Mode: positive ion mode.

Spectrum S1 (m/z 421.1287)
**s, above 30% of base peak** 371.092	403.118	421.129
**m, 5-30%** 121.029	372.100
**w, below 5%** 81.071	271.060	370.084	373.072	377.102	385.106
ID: Ion formula probably C24H21O7+. Energy setting: 27.5.
Peak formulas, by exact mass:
  421.129 = C24H21O7+ (precursor)
  403.118 = C24H19O6+ loss of H2O
  377.102 = C22H17O6+ loss of C2H4O
  373.072 = C22H13O6+ loss of C2H8O
  372.100 = C23H16O5+•
  371.092 = C23H15O5+ loss of CH6O2
  121.029 = C7H5O2+
  81.071 = C6H9+

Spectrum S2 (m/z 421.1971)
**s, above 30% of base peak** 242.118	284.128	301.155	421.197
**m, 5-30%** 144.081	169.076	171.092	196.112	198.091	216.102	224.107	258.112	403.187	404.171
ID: Ion C21H29N2O7+, likely [M+H]+ of C21H28N2O7; structure open. Energy setting: 27.5.
Peak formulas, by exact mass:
  421.197 = C21H29N2O7+ (precursor)
  404.171 = C21H26NO7+ loss of NH3
  403.187 = C21H27N2O6+ loss of H2O
  301.155 = C17H21N2O3+
  284.128 = C17H18NO3+
  258.112 = C15H16NO3+
  242.118 = C15H16NO2+
  224.107 = C15H14NO+
  216.102 = C13H14NO2+
  198.091 = C13H12NO+
  196.112 = C14H14N+
  171.092 = C11H11N2+
  169.076 = C11H9N2+
  144.081 = C10H10N+

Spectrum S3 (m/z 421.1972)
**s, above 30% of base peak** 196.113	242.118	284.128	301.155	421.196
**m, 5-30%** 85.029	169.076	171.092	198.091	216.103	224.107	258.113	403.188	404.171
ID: Composition C21H29N2O7+; not identified further. Energy setting: 27.5.
Peak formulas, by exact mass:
  421.196 = C21H29N2O7+ (precursor)
  404.171 = C21H26NO7+ loss of NH3
  403.188 = C21H27N2O6+ loss of H2O
  301.155 = C17H21N2O3+
  284.128 = C17H18NO3+
  258.113 = C15H16NO3+
  242.118 = C15H16NO2+
  224.107 = C15H14NO+
  216.103 = C13H14NO2+
  196.113 = C14H14N+
  171.092 = C11H11N2+
  169.076 = C11H9N2+
  85.029 = C4H5O2+

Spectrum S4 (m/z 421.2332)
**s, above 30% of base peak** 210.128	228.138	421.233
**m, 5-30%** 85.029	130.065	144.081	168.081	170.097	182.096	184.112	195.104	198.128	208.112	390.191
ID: Ion C22H33N2O6+, likely [M+H]+ of C22H32N2O6; structure open. Energy setting: 27.5.
Peak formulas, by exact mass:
  421.233 = C22H33N2O6+ (precursor)
  390.191 = C21H28NO6+ loss of CH5N
  228.138 = C15H18NO+
  210.128 = C15H16N+
  208.112 = C15H14N+
  198.128 = C14H16N+
  195.104 = C14H13N+•
  184.112 = C13H14N+
  182.096 = C13H12N+
  170.097 = C12H12N+
  168.081 = C12H10N+
  144.081 = C10H10N+
  130.065 = C9H8N+
  85.029 = C4H5O2+

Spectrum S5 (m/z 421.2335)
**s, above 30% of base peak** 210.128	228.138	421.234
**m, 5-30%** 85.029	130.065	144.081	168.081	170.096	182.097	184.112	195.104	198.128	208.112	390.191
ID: Ion C22H33N2O6+, likely [M+H]+ of C22H32N2O6; structure open. Energy setting: 27.5.
Peak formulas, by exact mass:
  421.234 = C22H33N2O6+ (precursor)
  390.191 = C21H28NO6+ loss of CH5N
  228.138 = C15H18NO+
  210.128 = C15H16N+
  208.112 = C15H14N+
  198.128 = C14H16N+
  195.104 = C14H13N+•
  184.112 = C13H14N+
  182.097 = C13H12N+
  170.096 = C12H12N+
  168.081 = C12H10N+
  144.081 = C10H10N+
  130.065 = C9H8N+
  85.029 = C4H5O2+

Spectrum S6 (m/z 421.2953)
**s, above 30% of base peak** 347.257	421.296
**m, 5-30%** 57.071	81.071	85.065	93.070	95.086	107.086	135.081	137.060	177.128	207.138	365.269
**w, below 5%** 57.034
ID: Composition C25H41O5+; not identified further. Energy setting: 27.5.
Peak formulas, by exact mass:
  421.296 = C25H41O5+ (precursor)
  365.269 = C22H37O4+ loss of C3H4O
  347.257 = C22H35O3+ loss of C3H6O2
  207.138 = C13H19O2+
  177.128 = C12H17O+
  137.060 = C8H9O2+
  135.081 = C9H11O+
  107.086 = C8H11+
  95.086 = C7H11+
  93.070 = C7H9+
  85.065 = C5H9O+
  81.071 = C6H9+
  57.071 = C4H9+
  57.034 = C3H5O+

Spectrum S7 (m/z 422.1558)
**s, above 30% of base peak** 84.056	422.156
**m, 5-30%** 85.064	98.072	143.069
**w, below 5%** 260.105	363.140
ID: Unknown. Energy setting: 27.5.

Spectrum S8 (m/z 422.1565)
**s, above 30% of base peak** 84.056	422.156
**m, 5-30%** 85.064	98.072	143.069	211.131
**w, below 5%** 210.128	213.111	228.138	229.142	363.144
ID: Unknown. Energy setting: 27.5.

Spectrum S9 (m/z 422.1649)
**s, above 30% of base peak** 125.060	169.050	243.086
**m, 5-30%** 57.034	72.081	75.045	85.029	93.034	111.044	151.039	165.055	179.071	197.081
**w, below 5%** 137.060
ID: Ion C17H28NO11+, likely [M+NH4]+ of C17H24O11; structure open. Energy setting: 27.5.
Candidates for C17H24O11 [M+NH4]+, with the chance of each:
  COc1cc(C(=O)OCC(O)CO)ccc1OC1OC(CO)C(O)C(O)C1O (in silico) (0.15)
  COc1cc(C(=O)O)ccc1OC(CO)COC1OC(CO)C(O)C(O)C1O (in silico) (0.05)
  not listed (0.80)
Peak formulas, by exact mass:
  243.086 = C11H15O6+
  197.081 = C10H13O4+
  179.071 = C10H11O3+
  169.050 = C8H9O4+
  165.055 = C9H9O3+
  151.039 = C8H7O3+
  137.060 = C8H9O2+
  125.060 = C7H9O2+
  111.044 = C6H7O2+
  93.034 = C6H5O+
  85.029 = C4H5O2+
  75.045 = C3H7O2+
  57.034 = C3H5O+

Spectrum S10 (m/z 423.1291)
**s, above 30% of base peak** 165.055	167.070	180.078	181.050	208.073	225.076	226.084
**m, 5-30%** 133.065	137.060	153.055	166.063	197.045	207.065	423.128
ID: Ion C20H23O10+, likely [M+H]+ of C20H22O10; structure open. Energy setting: 27.5.
Candidates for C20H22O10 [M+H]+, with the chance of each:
  COc1cc(C(=O)C(CO)Oc2c(OC)cc(C(=O)O)cc2OC)cc(OC)c1O (0.47)
  not listed (0.53)
Peak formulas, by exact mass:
  423.128 = C20H23O10+ (precursor)
  226.084 = C11H14O5+•
  225.076 = C11H13O5+
  208.073 = C11H12O4+•
  207.065 = C11H11O4+
  197.045 = C9H9O5+
  181.050 = C9H9O4+
  180.078 = C10H12O3+•
  167.070 = C9H11O3+
  166.063 = C9H10O3+•
  165.055 = C9H9O3+
  153.055 = C8H9O3+
  137.060 = C8H9O2+
  133.065 = C9H9O+

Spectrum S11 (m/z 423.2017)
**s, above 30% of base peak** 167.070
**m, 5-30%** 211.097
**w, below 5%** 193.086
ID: Ion C22H31O8+, likely [M+H]+ of C22H30O8; structure open. Energy setting: 27.5.
Candidates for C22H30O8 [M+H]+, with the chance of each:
  5,5'-Dimethoxysecoisolariciresinol, COc1cc(CC(CO)C(CO)Cc2cc(OC)c(O)c(OC)c2)cc(OC)c1O (0.43)
  not listed (0.57)
Peak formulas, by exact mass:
  211.097 = C11H15O4+
  167.070 = C9H11O3+

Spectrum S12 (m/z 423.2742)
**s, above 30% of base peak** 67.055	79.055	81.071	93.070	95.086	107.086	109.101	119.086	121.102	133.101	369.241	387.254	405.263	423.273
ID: Composition C24H39O6+; not identified further. Energy setting: 27.5.
Peak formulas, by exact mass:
  423.273 = C24H39O6+ (precursor)
  387.254 = C24H35O4+ loss of 2 H2O
  133.101 = C10H13+
  121.102 = C9H13+
  119.086 = C9H11+
  109.101 = C8H13+
  107.086 = C8H11+
  95.086 = C7H11+
  93.070 = C7H9+
  81.071 = C6H9+
  79.055 = C6H7+
  67.055 = C5H7+

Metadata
Organism listed for the study: Selaginella moellendorffii
Acquired on: Q Exactive
Study: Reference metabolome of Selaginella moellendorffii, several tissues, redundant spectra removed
